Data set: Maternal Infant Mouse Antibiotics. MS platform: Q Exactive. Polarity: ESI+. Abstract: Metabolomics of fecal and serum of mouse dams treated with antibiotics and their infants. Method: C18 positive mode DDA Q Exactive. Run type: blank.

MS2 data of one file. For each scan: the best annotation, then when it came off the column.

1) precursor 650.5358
(57.0704,1000) C4H9+, (67.0547,271) C5H7+, (71.0859,260) C5H11+, (81.0702,344) C6H9+, (93.0700,238) C7H9+, (95.0856,469) C7H11+, (109.1014,253) C8H13+, (127.1120,294) C8H15O+, (355.2848,683) C21H39O4+, (461.3638,204) C29H49O4+
Lipid: TG 36:3 (C39H68O6, [M+NH4]+). tR 7.5 min.

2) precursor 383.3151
(57.0704,995) C4H9+, (69.0703,266) C5H9+, (71.0859,1000) C5H11+, (81.0701,991) C6H9+, (83.0858,338) C6H11+, (85.1014,601) C6H13+, (95.0857,984) C7H11+, (155.1432,405) C10H19O+, (338.3420,848), (383.3156,515) C23H43O4+ precursor
Composition C23H43O4+; not identified further. Possibly formed in the source. tR 6.8 min.

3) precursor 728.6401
(57.0704,711) C4H9+, (67.0546,409) C5H7+, (71.0859,648) C5H11+, (81.0701,735) C6H9+, (83.0858,325) C6H11+, (85.1014,424) C6H13+, (95.0857,1000) C7H11+, (109.1014,520) C8H13+, (411.3476,335) C25H47O4+, (439.3788,388) C27H51O4+
Tentative composition C43H86NO7+. Another ion of the same compound would help confirm this. tR 8.1 min.

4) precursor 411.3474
(57.0705,781) C4H9+, (67.0547,234) C5H7+, (71.0860,710) C5H11+, (81.0701,431) C6H9+, (85.1014,611) C6H13+, (95.0857,1000) C7H11+, (109.1013,405) C8H13+, (155.1436,286) C10H19O+, (183.1743,218) C12H23O+, (411.3474,617) C25H47O4+ precursor
Composition C25H47O4+; not identified further. Likely class: Glycerolipids. tR 8.1 min.

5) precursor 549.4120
(57.0704,1000) C4H9+, (71.0859,355) C5H11+, (81.0701,304) C6H9+, (85.1014,266) C6H13+, (95.0856,371) C7H11+, (127.1120,269) C8H15O+, (155.1433,210) C10H19O+, (355.2844,421) C21H39O4+, (377.2664,207) C21H38NaO4+, (549.4128,467) C31H58NaO6+ precursor
Ion C31H58NaO6+, likely [M+Na]+ of C31H58O6; structure open. Likely class: Glycerolipids. tR 7.3 min.

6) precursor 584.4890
(57.0704,1000) C4H9+, (67.0547,604) C5H7+, (71.0859,793) C5H11+, (81.0701,714) C6H9+, (85.1014,627) C6H13+, (95.0856,943) C7H11+, (135.1170,558) C10H15+, (381.3007,535) C23H41O4+, (395.3162,680) C24H43O4+, (397.3320,881) C24H45O4+
Level 3: TG 31:1 | C34H62O6 | [M+NH4]+. Sum composition; the individual chains are not resolved. tR 7.8 min.

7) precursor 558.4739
(57.0704,467) C4H9+, (71.0859,577) C5H11+, (81.0701,454) C6H9+, (85.1014,232) C6H13+, (95.0857,430) C7H11+, (155.1433,278) C10H19O+, (355.2849,164) C21H39O4+, (369.3006,1000) C22H41O4+, (370.3039,233), (383.3160,370) C23H43O4+
Ion C32H64NO6+, likely [M+NH4]+ of C32H60O6; structure open. Likely class: Glycerolipids. tR 7.7 min.

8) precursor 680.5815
(57.0704,682) C4H9+, (67.0546,469) C5H7+, (71.0859,723) C5H11+, (81.0701,797) C6H9+, (95.0857,788) C7H11+, (109.1013,339) C8H13+, (135.1170,342) C10H15+, (184.0735,1000) C9H12O4+•, (381.3005,368) C23H41O4+, (383.3161,581) C23H43O4+
Level 4: C41H78NO6+. tR 7.0 min.

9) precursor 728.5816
(57.0704,790) C4H9+, (67.0546,486) C5H7+, (69.0702,343) C5H9+, (71.0859,577) C5H11+, (81.0701,855) C6H9+, (83.0857,439) C6H11+, (85.1013,417) C6H13+, (95.0856,1000) C7H11+, (109.1014,482) C8H13+, (383.3162,390) C23H43O4+
Composition C43H79NNaO6+; not identified further. Another ion of the same compound would help confirm this. tR 7.2 min.

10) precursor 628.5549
(57.0705,472) C4H9+, (67.0547,331) C5H7+, (71.0495,475) C4H7O+, (71.0859,588) C5H11+, (81.0701,450) C6H9+, (85.1015,367) C6H13+, (95.0856,649) C7H11+, (355.2845,1000) C21H39O4+, (356.2885,252), (383.3160,675) C23H43O4+
Ion C37H74NO6+, likely [M+NH4]+ of C37H70O6; structure open. Likely class: Glycerolipids. tR 6.7 min.

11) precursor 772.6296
(56.0500,44) C3H6N+, (67.0546,44) C5H7+, (81.0702,60) C6H9+, (82.0654,53) C5H8N+, (95.0856,87) C7H11+, (109.1013,47) C8H13+, (121.1012,45) C9H13+, (252.2689,145) C17H34N+, (264.2690,1000) C18H34N+, (265.2726,194)
Ion C44H86NO9+, likely [M+H]+ of C44H85NO9; structure open. tR 8.0 min.

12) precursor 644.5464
(57.0704,374) C4H9+, (71.0860,321) C5H11+, (81.0702,329) C6H9+, (85.1015,176) C6H13+, (95.0856,486) C7H11+, (109.1015,167) C8H13+, (229.1802,300) C13H25O3+, (257.2109,196) C15H29O3+, (411.3473,1000) C25H47O4+, (412.3510,298)
Composition C37H74NO7+; not identified further. Likely class: Glycerolipids. tR 7.8 min.

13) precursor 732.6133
(57.0704,485) C4H9+, (67.0546,560) C5H7+, (71.0859,444) C5H11+, (81.0702,628) C6H9+, (93.0700,517) C7H9+, (95.0857,706) C7H11+, (107.0857,430) C8H11+, (109.1014,395) C8H13+, (135.1170,422) C10H15+, (184.0735,1000)
triacylglycerol; TG 42:4; C45H78O6; [M+NH4]+. tR 8.0 min.

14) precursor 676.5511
(57.0704,472) C4H9+, (67.0546,821) C5H7+, (71.0859,481) C5H11+, (79.0546,475) C6H7+, (81.0701,860) C6H9+, (93.0701,949) C7H9+, (95.0856,790) C7H11+, (107.0857,577) C8H11+, (135.1170,1000) C10H15+, (381.3003,941) C23H41O4+
[M+NH4]+ of TG 38:4, C41H70O6 (rule-based lipid annotation). Only the total of carbons and double bonds is known. tR 7.7 min.

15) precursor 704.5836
(57.0704,909) C4H9+, (67.0547,436) C5H7+, (71.0859,711) C5H11+, (81.0701,839) C6H9+, (85.1014,438) C6H13+, (91.0544,271) C7H7+, (95.0857,1000) C7H11+, (109.1013,328) C8H13+, (155.1433,278) C10H19O+, (383.3161,904) C23H43O4+
Ion C43H78NO6+, likely [M+NH4]+ of C43H74O6; structure open. Likely class: Glycerolipids. tR 8.0 min.

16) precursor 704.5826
(67.0546,792) C5H7+, (71.0495,394) C4H7O+, (81.0701,1000) C6H9+, (93.0700,483) C7H9+, (95.0856,944) C7H11+, (109.1013,456) C8H13+, (135.1169,432) C10H15+, (184.0734,359), (407.3159,860) C25H43O4+, (409.3316,404) C25H45O4+
[M+NH4]+ of TG 40:4, C43H74O6 (rule-based lipid annotation). tR 7.4 min.

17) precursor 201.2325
(93.0448,28), (95.0857,28), (120.0558,89), (124.0873,43), (128.1435,1000) C8H18N+, (129.1468,62), (161.0824,532), (162.0909,21), (175.0980,25), (179.0930,120)
Ion C12H29N2+, likely [M+H]+ of C12H28N2; structure open. Likely class: Organonitrogen compounds. tR 7.2 min.
Ranked candidates for C12H28N2 [M+H]+: N,N,N',N'-tetraethylbutane-1,4-diamine, CCN(CC)CCCCN(CC)CC 28%; something else 72%

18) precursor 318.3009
(56.0500,53) C3H6N+, (57.0705,44) C4H9+, (58.0657,50) C3H8N+, (88.0757,96) C4H10NO+, (101.0598,48) C5H9O2+, (113.0598,119) C6H9O2+, (122.0814,72) C4H12NO3+, (270.2794,302) C17H36NO+, (276.8742,43), (318.3005,1000) C18H40NO3+ precursor
Composition C18H40NO3+; not identified further. Likely class: Organonitrogen compounds. tR 4.6 min.
Ranked candidates for C18H40NO3 [M]+: CCCCCCCCCCCCCC[N+](O)(CCO)CCO (in silico) 15%; CCCCCCCCCCCCCC[N+](CO)(CO)CCO (in silico) 5%; something else 80%
